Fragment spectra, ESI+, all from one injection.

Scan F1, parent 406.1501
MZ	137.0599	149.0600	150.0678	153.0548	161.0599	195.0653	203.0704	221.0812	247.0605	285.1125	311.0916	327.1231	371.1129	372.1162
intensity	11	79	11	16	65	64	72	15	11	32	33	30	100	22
label	C8H9O2+	C9H9O2+	C9H10O2+•	C8H9O3+	C10H9O2+	C10H11O4+	C12H11O3+	C12H13O4+	C13H11O5+	C17H17O4+	C18H15O5+ loss of C2H9NO3	C19H19O5+ loss of CH5NO3	C20H19O7+ loss of H2O + NH3	-
Result: Ion formula C20H24NO8+; adduct and structure open. It comes off at 196 s.

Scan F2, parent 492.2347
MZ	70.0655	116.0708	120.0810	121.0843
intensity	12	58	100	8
label	C4H8N+	C5H10NO2+	C8H10N+	-
Result: Ion formula C24H34N3O8+; adduct and structure open. It comes off at 198 s.

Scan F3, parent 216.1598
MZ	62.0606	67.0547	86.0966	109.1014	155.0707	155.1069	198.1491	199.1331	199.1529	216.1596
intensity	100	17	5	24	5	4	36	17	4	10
label	C2H8NO+	C5H7+	C5H12N+	C8H13+	-	C9H15O2+ loss of C2H7NO	C11H20NO2+ loss of H2O	C11H19O3+ loss of NH3	-	precursor
Result: C11H22NO3+; most likely C11H21NO3 as [M+H]+. No structure assigned. Class: Organonitrogen compounds. It comes off at 198 s.
Ranked candidates for C11H21NO3 [M+H]+: O=CCCCCCCCC(=O)NCCO (in silico), p=0.11 | CC(=O)CCCCCCC(=O)NCCO (in silico), p=0.07 | something else, p=0.82

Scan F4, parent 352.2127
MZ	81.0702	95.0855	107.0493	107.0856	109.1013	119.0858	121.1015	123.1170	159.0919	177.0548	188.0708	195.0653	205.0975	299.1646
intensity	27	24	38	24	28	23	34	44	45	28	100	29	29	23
label	C6H9+	C7H11+	C7H7O+	C8H11+	C8H13+	C9H11+	-	C9H15+	-	C10H9O3+	C11H10NO2+	C10H11O4+	-	C19H23O3+ loss of 2 H2O + NH3
Result: Ion formula C19H30NO5+; adduct and structure open. It comes off at 198 s.

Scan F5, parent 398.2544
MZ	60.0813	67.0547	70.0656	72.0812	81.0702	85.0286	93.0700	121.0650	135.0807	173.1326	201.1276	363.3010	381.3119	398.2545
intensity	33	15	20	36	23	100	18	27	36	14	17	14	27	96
label	C3H10N+	C5H7+	C4H8N+	C4H10N+	C6H9+	C4H5O2+	C7H9+	C8H9O+	C9H11O+	C13H17+	C14H17O+	-	-	precursor
Result: CAR 14:3;O2, C21H35NO6, [M+H]+; acylcarnitine by its class-specific fragments. It comes off at 202 s.

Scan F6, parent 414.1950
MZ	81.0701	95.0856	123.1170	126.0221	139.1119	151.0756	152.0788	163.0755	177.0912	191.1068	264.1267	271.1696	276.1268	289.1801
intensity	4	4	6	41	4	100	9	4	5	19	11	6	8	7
label	C6H9+	C7H11+	C9H15+	C2H8NO3S+	C9H15O+	C9H11O2+	-	C10H11O2+	C11H13O2+	C12H15O2+	C11H22NO4S+	C18H23O2+	C12H22NO4S+	C18H25O3+
Result: C20H32NO6S+; most likely C20H31NO6S as [M+H]+. No structure assigned. It comes off at 203 s.
Ranked candidates for C20H31NO6S [M+H]+: Cc1c(O)cc2c(c1C)OC(C)(CCCC(C)C(=O)NCCS(=O)(=O)O)CC2 (in silico), p=0.21 | something else, p=0.79

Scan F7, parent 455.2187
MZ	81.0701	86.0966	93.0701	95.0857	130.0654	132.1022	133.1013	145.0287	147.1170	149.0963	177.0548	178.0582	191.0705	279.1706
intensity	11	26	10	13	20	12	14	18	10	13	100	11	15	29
label	C6H9+	C5H12N+	C7H9+	C7H11+	C9H8N+	C6H14NO2+	C10H13+	C9H5O2+	C11H15+	C10H13O+	C10H9O3+	-	C11H11O3+	C15H23N2O3+
Result: C25H31N2O6+; most likely C25H30N2O6 as [M+H]+. No structure assigned. It comes off at 203 s.

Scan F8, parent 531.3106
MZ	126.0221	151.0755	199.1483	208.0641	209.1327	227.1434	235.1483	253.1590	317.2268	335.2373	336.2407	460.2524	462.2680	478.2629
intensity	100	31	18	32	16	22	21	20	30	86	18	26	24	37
label	C2H8NO3S+	C9H11O2+	C15H19+	C7H14NO4S+	-	C16H19O+	-	-	-	-	-	C26H38NO4S+ loss of H9NO3	-	C26H40NO5S+ loss of 2 H2O + NH3
Result: Ion formula probably C26H47N2O7S+. Class: Steroids and steroid derivatives. It comes off at 205 s.
Ranked candidates for C26H43NO7S [M+NH4]+: CC(CCC(=O)NCCS(=O)(=O)O)C1CCC2C3C(=O)C(O)C4CC(O)CCC4(C)C3CCC12C (in silico), p=0.14 | something else, p=0.86

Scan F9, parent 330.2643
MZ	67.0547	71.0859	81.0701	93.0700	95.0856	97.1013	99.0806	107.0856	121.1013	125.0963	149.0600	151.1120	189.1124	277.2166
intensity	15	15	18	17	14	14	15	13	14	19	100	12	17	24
label	C5H7+	C5H11+	C6H9+	C7H9+	C7H11+	C7H13+	C6H11O+	C8H11+	-	C8H13O+	C9H9O2+	C10H15O+	C9H17O4+	C18H29O2+ loss of 2 H2O + NH3
Result: Ion formula C18H36NO4+; adduct and structure open. It comes off at 206 s.

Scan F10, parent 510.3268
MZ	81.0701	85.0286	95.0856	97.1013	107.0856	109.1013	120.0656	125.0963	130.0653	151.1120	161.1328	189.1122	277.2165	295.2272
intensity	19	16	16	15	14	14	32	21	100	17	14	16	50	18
label	C6H9+	C4H5O2+	C7H11+	C7H13+	C8H11+	C8H13+	-	C8H13O+	-	C10H15O+	C12H17+	C9H17O4+	C18H29O2+	-
Result: Ion formula C24H48NO10+; adduct and structure open. It comes off at 206 s.

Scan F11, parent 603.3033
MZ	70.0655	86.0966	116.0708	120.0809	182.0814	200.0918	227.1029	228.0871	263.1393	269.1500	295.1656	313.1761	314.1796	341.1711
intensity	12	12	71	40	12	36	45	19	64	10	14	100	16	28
label	C4H8N+	C5H12N+	C5H10NO2+	C8H10N+	C9H12NO3+	C9H14NO4+	C10H15N2O4+	C10H14NO5+	C14H19N2O3+	C13H21N2O4+	C15H23N2O4+	C15H25N2O5+	-	C16H25N2O6+
Result: C30H43N4O9+; most likely C30H42N4O9 as [M+H]+. No structure assigned. It comes off at 206 s.

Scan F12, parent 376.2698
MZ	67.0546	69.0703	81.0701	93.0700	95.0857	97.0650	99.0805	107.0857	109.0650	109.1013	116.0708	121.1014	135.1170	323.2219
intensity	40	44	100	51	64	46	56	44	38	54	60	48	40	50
label	C5H7+	C5H9+	C6H9+	C7H9+	C7H11+	C6H9O+	C6H11O+	C8H11+	C7H9O+	C8H13+	-	-	C10H15+	C19H31O4+ loss of 2 H2O + NH3
Result: Ion formula C19H38NO6+; adduct and structure open. It comes off at 208 s.

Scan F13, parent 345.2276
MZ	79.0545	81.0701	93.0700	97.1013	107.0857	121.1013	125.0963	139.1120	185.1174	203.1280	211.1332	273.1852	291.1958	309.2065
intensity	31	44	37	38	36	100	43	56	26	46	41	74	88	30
label	C6H7+	C6H9+	C7H9+	C7H13+	C8H11+	-	C8H13O+	C9H15O+	C10H17O3+	C10H19O4+	C12H19O3+	C18H25O2+ loss of H8O4	C18H27O3+ loss of 3 H2O	C18H29O4+ loss of 2 H2O
Result: C18H33O6+; most likely C18H32O6 as [M+H]+. No structure assigned. It comes off at 209 s.
Ranked candidates for C18H32O6 [M+H]+: delta14-9-PhytoF, CCC(O)C=CC(O)C1CC(O)C(CCCCCCCC(=O)O)O1, p=0.13 | FA 18:2+4O, CCC(O)C1CC(O)C(C=CC(O)CCCCCCCC(=O)O)O1, p=0.08 | delta10-13-PhytoF, CCC1OC(C(O)C=CC(O)CCCCCCCC(=O)O)CC1O, p=0.06 | delta14-10-PhytoF, CCC(O)C=CC1OC(C(O)CCCCCCCC(=O)O)CC1O, p=0.04 | something else, p=0.69

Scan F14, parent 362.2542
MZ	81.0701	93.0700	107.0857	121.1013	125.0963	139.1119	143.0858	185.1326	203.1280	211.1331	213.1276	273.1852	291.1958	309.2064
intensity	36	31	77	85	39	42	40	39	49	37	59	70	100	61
label	C6H9+	C7H9+	C8H11+	-	C8H13O+	C9H15O+	C11H11+	C14H17+	C10H19O4+	-	-	C18H25O2+ loss of H11NO4	C18H27O3+ loss of H9NO3	C18H29O4+ loss of 2 H2O + NH3
Result: Ion formula C18H36NO6+; adduct and structure open. It comes off at 210 s.

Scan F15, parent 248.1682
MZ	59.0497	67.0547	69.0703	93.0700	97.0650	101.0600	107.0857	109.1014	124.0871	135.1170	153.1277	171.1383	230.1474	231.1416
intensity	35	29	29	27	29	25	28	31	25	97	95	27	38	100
label	C3H7O+	C5H7+	C5H9+	C7H9+	C6H9O+	C5H9O2+	C8H11+	C8H13+	-	C10H15+	C10H17O+ loss of C2H9NOS	C10H19O2+ loss of C2H7NS	-	C12H23O2S+ loss of NH3
Result: Ion formula C12H26NO2S+; adduct and structure open. It comes off at 210 s.

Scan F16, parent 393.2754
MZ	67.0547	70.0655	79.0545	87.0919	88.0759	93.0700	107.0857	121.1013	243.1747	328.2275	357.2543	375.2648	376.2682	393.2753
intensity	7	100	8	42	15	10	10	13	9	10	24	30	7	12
label	C5H7+	C4H8N+	C6H7+	C4H11N2+	C4H10NO+	C7H9+	C8H11+	-	C17H23O+	C21H30NO2+ loss of CH7NO2	C22H33N2O2+ loss of 2 H2O	C22H35N2O3+ loss of H2O	-	precursor
Result: C22H37N2O4+; most likely C22H36N2O4 as [M+H]+. No structure assigned. It comes off at 210 s.

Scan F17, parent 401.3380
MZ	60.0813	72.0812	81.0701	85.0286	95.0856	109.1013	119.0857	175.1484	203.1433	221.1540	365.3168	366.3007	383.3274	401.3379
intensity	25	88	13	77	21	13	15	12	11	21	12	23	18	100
label	C3H10N+	C4H10N+	C6H9+	C4H5O2+	C7H11+	C8H13+	C9H11+	C13H19+	C14H19O+	-	C22H41N2O2+ loss of 2 H2O	C22H40NO3+ loss of H2O + NH3	C22H43N2O3+ loss of H2O	precursor
Result: Ion formula C22H45N2O4+; adduct and structure open. It comes off at 211 s.

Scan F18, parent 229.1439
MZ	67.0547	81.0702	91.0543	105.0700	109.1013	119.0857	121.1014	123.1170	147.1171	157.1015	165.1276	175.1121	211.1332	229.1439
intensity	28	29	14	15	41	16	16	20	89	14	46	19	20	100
label	C5H7+	C6H9+	C7H7+	C8H9+	C8H13+	C9H11+	-	C9H15+	C11H15+ loss of CH6O4	C12H13+ loss of H8O4	C11H17O+ loss of CH2O2 + H2O	C12H15O+ loss of 3 H2O	-	precursor
Result: Level 3: C12H20O4 | [M+H]+ | FA 12:2;O2 or isomer. It comes off at 211 s.

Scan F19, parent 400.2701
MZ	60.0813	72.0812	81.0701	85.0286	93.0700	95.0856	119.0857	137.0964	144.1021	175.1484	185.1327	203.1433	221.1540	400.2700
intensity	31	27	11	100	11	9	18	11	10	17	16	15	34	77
label	C3H10N+	C4H10N+	C6H9+	C4H5O2+	C7H9+	C7H11+	C9H11+	C9H13O+	C7H14NO2+	C13H19+	C14H17+	C14H19O+	C14H21O2+	precursor
Result: CAR 14:2;O2, C21H37NO6, [M+H]+; acylcarnitine by its class-specific fragments. It comes off at 213 s.

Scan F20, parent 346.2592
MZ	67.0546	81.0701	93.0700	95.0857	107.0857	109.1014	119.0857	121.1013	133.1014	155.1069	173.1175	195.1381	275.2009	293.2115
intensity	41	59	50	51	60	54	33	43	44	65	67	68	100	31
label	C5H7+	C6H9+	C7H9+	C7H11+	C8H11+	C8H13+	C9H11+	-	C10H13+	C9H15O2+	C9H17O3+	-	C18H27O2+ loss of H9NO3	C18H29O3+ loss of 2 H2O + NH3
Result: C18H36NO5+; most likely C18H32O5 as [M+NH4]+. No structure assigned. It comes off at 214 s.

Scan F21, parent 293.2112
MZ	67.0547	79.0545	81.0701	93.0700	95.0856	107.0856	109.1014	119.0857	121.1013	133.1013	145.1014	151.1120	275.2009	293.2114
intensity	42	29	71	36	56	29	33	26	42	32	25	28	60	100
label	C5H7+	C6H7+	C6H9+	C7H9+	C7H11+	C8H11+	C8H13+	C9H11+	-	C10H13+	C11H13+	C10H15O+	C18H27O2+ loss of H2O	precursor
Result: Ion formula C18H29O3+; adduct and structure open. Possibly an in-source product of F20. It comes off at 216 s.

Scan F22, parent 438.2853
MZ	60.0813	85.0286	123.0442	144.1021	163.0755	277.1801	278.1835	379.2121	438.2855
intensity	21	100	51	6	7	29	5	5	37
label	C3H10N+	C4H5O2+	C7H7O2+	C7H14NO2+	C10H11O2+	C17H25O3+	-	C21H31O6+ loss of C3H9N	precursor
Result: Level 3: CAR 17:4;O2 | C24H39NO6 | [M+H]+. It comes off at 216 s.

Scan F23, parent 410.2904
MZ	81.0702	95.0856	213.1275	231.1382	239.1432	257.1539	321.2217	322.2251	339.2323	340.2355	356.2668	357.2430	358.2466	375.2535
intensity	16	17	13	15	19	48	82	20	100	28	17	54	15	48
label	C6H9+	C7H11+	C15H17O+	-	-	-	C23H29O+ loss of H11NO4	-	C23H31O2+ loss of H9NO3	-	-	C23H33O3+ loss of 2 H2O + NH3	-	C23H35O4+ loss of H2O + NH3
Result: C23H40NO5+; most likely C23H36O5 as [M+NH4]+. No structure assigned. It comes off at 216 s.
Ranked candidates for C23H36O5 [M+NH4]+: CC(CC(=O)O)C1CCC2C3C(=O)CC4CC(O)CCC4(C)C3CC(O)C12C, p=0.25 | CC12CCC(O)CC1CC(=O)C1C2CC(O)C2(C)C(CCCC(=O)O)CCC12, p=0.07 | CCCC1(C(O)CC=CC2C(O)CC(=O)C2CC=CCCCC(=O)O)CCC1, p=0.06 | CC(CCC(=O)O)C1CCC2C3C(O)CC4CC(O)CCC4(C)C3CC3OC312, p=0.03 | something else, p=0.59

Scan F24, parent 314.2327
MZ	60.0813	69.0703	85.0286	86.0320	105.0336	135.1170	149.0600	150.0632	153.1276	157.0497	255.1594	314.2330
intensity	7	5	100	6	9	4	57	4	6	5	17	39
label	C3H10N+	C5H9+	C4H5O2+	-	C7H5O+	C10H15+	C9H9O2+	-	C10H17O+	C7H9O4+	C14H23O4+ loss of C3H9N	precursor
Result: Lipid: CAR 10:1 (C17H31NO4, [M+H]+). It comes off at 217 s.

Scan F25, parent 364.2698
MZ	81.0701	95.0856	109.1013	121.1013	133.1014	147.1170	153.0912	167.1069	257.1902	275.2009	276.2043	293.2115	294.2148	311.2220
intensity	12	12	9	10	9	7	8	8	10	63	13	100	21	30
label	C6H9+	C7H11+	C8H13+	-	C10H13+	C11H15+	C9H13O2+	C10H15O2+	-	C18H27O2+ loss of H11NO4	-	C18H29O3+ loss of H9NO3	-	C18H31O4+ loss of 2 H2O + NH3
Result: C18H38NO6+; most likely C18H34O6 as [M+NH4]+. No structure assigned. Class: Fatty Acyls. It comes off at 217 s.
Ranked candidates for C18H34O6 [M+NH4]+: Phloionic acid, O=C(O)CCCCCCCC(O)C(O)CCCCCCCC(=O)O, p=0.46 | something else, p=0.54

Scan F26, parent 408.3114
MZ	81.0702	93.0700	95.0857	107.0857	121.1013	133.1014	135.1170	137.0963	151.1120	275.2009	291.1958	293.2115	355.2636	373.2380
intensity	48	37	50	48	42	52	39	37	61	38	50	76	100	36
label	C6H9+	C7H9+	C7H11+	C8H11+	-	C10H13+	C10H15+	C9H13O+	C10H15O+	C18H27O2+	C18H27O3+	C18H29O3+	C24H35O2+ loss of 2 H2O + NH3	-
Result: Ion formula C24H42NO4+; adduct and structure open. It comes off at 219 s.

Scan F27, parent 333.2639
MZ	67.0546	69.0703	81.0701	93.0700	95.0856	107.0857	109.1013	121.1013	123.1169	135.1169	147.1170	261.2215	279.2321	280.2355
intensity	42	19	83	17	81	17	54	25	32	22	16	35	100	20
label	C5H7+	C5H9+	C6H9+	C7H9+	C7H11+	C8H11+	C8H13+	-	C9H15+	C10H15+	C11H15+	C18H29O+ loss of H8O4	C18H31O2+ loss of 3 H2O	-
Result: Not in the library, but it fragments like 13,14-dihydro Prostaglandin F1-alpha (CCCCCC(O)CCC1C(O)CC(O)C1CCCCCCC(=O)O) offset by -26.0157 = -C2H2. (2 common, 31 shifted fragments) Formula C18H36O5, [M+H]+. Likely change: C2H2 fewer. Treat the relationship as a lead only. It comes off at 220 s.

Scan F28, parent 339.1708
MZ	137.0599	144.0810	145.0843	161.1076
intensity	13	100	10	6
label	C8H9O2+	C10H10N+	-	C10H13N2+
Result: C20H23N2O3+; most likely C20H22N2O3 as [M+H]+. No structure assigned. It comes off at 220 s.
Ranked candidates for C20H22N2O3 [M+H]+: COc1cc(CCC(=O)NCCc2c[nH]c3ccccc23)ccc1O (in silico), p=0.22 | something else, p=0.78

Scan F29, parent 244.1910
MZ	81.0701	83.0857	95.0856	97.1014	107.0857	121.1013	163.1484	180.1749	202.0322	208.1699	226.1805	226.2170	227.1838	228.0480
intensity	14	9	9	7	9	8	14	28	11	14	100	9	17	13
label	C6H9+	C6H11+	C7H11+	C7H13+	C8H11+	-	C12H19+ loss of CH7NO3	C12H22N+ loss of CH2O2 + H2O	-	C13H22NO+ loss of 2 H2O	C13H24NO2+ loss of H2O	-	-	-
Result: C13H26NO3+; most likely C13H25NO3 as [M+H]+. No structure assigned. It comes off at 221 s.
Ranked candidates for C13H25NO3 [M+H]+: 13-amino-13-oxotridecanoic acid, NC(=O)CCCCCCCCCCCC(=O)O (in silico), p=0.21 | something else, p=0.79

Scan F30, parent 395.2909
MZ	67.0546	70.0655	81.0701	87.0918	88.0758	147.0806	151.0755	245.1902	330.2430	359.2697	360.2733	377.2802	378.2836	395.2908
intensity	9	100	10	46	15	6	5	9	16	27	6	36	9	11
label	C5H7+	C4H8N+	C6H9+	C4H11N2+	C4H10NO+	C10H11O+	C9H11O2+	C17H25O+	C21H32NO2+ loss of CH7NO2	C22H35N2O2+ loss of 2 H2O	-	C22H37N2O3+ loss of H2O	-	precursor
Result: C22H39N2O4+; most likely C22H38N2O4 as [M+H]+. No structure assigned. It comes off at 222 s.

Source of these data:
Organism or sample type: Mus musculus
Instrument: Q Exactive
Material: feces
Method: C18 positive mode DDA Q Exactive
Project: Maternal Infant Mouse Antibiotics
Keywords: antibiotics, milk
